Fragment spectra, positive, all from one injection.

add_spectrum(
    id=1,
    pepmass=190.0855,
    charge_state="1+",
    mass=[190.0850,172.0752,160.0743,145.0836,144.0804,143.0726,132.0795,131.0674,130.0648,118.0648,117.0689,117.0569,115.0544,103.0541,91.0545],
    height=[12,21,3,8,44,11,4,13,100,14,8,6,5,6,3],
    assignment=["precursor","C11H10NO+","C10H10NO+","","C10H10N+","C10H9N+•","C9H10N+","","C9H8N+","C8H8N+","C9H9+","","C9H7+","C8H7+","C7H7+"]
)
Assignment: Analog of Indolelactic acid (O=C(O)C(O)Cc1c[nH]c2ccccc12); mass difference -15.9949, -O. Likely C11H11NO2, observed as [M+H]+. Most simply one oxygen fewer (a deoxy form), position undetermined. The scaffold is a hypothesis. RT 1.1 min.

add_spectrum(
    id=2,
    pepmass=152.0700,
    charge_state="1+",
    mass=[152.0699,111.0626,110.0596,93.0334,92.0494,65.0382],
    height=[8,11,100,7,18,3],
    assignment=["precursor","","C6H8NO+","C6H5O+","C6H6N+",""]
)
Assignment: C8H10NO2+; most likely C8H9NO2 as [M+H]+. No structure assigned. RT 1.6 min.
Structure candidates for C8H9NO2 [M+H]+, most likely first: Acetaminophen, CC(=O)Nc1ccc(O)cc1 0.43 | 2-Acetamidophenol, CC(=O)Nc1ccccc1O 0.18 | not listed 0.39

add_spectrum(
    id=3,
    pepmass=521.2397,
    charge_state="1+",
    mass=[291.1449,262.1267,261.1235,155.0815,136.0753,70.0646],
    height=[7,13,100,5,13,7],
    assignment=["C14H19N4O3+","","C14H17N2O3+","C7H11N2O2+","C8H10NO+","C4H8N+"]
)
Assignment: Composition C28H33N4O6+; not identified further. Likely class: Carboxylic acids and derivatives. RT 2.0 min.

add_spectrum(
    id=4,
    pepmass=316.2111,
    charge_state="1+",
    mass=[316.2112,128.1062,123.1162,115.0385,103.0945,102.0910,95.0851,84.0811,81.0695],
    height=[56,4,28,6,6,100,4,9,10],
    assignment=["precursor","C7H14NO+","C9H15+","C5H7O3+","","C5H12NO+","C7H11+","C5H10N+","C6H9+"]
)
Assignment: C16H30NO5+; most likely C16H29NO5 as [M+H]+. No structure assigned. RT 2.6 min.
Structure candidates for C16H29NO5 [M+H]+, most likely first: COC(=O)CCC(=O)OCCN1C(C)(C)CC(O)CC1(C)C 0.10 | CC1(C)CC(OC(=O)CCCC(=O)O)CC(C)(C)N1CCO (in silico) 0.03 | COC(=O)CCC(=O)OC1CC(C)(C)N(CCO)C(C)(C)C1 (in silico) 0.03 | not listed 0.84

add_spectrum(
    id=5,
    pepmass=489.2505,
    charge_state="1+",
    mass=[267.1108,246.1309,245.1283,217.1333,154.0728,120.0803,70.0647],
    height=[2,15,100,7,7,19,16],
    assignment=["","","C14H17N2O2+","C13H17N2O+","","C8H10N+","C4H8N+"]
)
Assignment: Composition C28H33N4O4+; not identified further. RT 4.4 min.

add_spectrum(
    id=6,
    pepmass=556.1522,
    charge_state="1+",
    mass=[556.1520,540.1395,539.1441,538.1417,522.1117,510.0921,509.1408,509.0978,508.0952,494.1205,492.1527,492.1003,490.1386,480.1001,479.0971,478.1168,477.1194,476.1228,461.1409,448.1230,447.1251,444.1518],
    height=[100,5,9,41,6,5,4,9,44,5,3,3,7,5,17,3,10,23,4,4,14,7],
    assignment=["precursor","","","C27H22F2N3O7+","C26H18F2N3O7+","","","","C25H16F2N3O7+","C26H21FNO8+","","C25H16F2N3O6+","","","C25H18FNO8+•","","","","C24H23F2O7+","","C23H21F2O7+",""]
)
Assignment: Ion C27H24F2N3O8+; neutral C27H23F2N3O8, RDBE 17; structure open. RT 7.0 min.

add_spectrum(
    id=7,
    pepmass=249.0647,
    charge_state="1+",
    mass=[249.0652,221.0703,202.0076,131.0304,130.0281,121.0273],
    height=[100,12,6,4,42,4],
    assignment=["precursor","C14H9N2O+","","","","C7H5O2+"]
)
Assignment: [M+H]+ of C15H8N2O2: Tryptanthrin, O=C1c2ccccc2-n2c1nc1ccccc1c2=O. Likely class: Diazanaphthalenes. RT 7.9 min.
Structure candidates for C15H8N2O2 [M+H]+, most likely first: Tryptanthrin, O=C1c2ccccc2-n2c1nc1ccccc1c2=O 0.95 | not listed 0.05

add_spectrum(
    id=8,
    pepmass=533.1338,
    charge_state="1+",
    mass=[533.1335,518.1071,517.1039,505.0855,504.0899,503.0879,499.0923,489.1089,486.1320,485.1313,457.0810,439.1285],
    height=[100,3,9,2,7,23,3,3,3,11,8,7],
    assignment=["precursor","","C20H15F2N8O7+","","","C19H13F2N8O7+","C20H13F2N8O6+","C19H15F2N8O6+","","","C18H11F2N8O5+",""]
)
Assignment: Precursor ion composition C21H19F2N8O7+; no structure assigned. RT 8.1 min.

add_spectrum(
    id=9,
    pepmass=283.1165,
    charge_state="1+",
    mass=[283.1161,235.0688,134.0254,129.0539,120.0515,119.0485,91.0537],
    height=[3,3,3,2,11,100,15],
    assignment=["precursor","","","","","C8H7O+","C7H7+"]
)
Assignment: Formula only (level 4): C14H18O6, [M+H]+. RT 8.6 min.

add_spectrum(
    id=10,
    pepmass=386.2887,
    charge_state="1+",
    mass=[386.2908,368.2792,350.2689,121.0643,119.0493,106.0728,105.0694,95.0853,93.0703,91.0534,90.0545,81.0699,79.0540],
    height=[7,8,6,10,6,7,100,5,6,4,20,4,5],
    assignment=["precursor","C21H38NO4+","C21H36NO3+","C8H9O+","C8H7O+","","C8H9+","C7H11+","C7H9+","","C3H8NO2+","","C6H7+"]
)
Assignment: C21H40NO5+; most likely C21H39NO5 as [M+H]+. No structure assigned. RT 9.0 min.

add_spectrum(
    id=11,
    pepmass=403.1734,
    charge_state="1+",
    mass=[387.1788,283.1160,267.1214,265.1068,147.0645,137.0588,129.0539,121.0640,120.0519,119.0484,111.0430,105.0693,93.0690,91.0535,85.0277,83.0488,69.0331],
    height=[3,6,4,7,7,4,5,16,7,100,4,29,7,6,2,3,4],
    assignment=["","C14H19O6+","","C14H17O5+","C6H11O4+","C8H9O2+","C6H9O3+","C8H9O+","","C8H7O+","","C8H9+","C7H9+","C7H7+","","","C4H5O+"]
)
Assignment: C22H27O7+; most likely C22H26O7 as [M+H]+. No structure assigned. RT 9.2 min.
Structure candidates for C22H26O7 [M+H]+, most likely first: Cc1ccc(C2OC3COC(c4ccc(CO)cc4)OC3C(C(O)CO)O2)cc1 (in silico) 0.06 | Cc1ccc(C2OCC3OC(c4ccc(CO)cc4)OC(C(O)CO)C3O2)cc1 (in silico) 0.04 | Cc1ccc(C(=O)OCC(O)C(O)C(O)C2COC(c3ccc(C)cc3)O2)cc1 (in silico) 0.04 | not listed 0.86

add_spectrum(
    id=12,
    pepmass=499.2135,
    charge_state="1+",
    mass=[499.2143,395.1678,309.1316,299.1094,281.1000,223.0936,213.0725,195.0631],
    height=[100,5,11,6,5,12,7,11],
    assignment=["precursor","","","","","C10H16NaO4+","C8H14NaO5+","C8H12NaO4+"]
)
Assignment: C22H36NaO11+; most likely C22H36O11 as [M+Na]+. No structure assigned. Likely class: Carboxylic acids and derivatives. RT 9.3 min.
Structure candidates for C22H36O11 [M+Na]+, most likely first: CCOC(=O)CC(C)OC(=O)CC(C)OC(=O)CC(C)OC(=O)CC(C)OC(=O)CC(C)O (in silico) 0.20 | not listed 0.80

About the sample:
Organism or sample type: Burkholderia cenocepacia
MS platform: impact II
Medium: M9 minimal medium
Extract: ethyl acetate
Method: positive mode, impact II
Genotype: wild type
Strain: J2315
Dataset: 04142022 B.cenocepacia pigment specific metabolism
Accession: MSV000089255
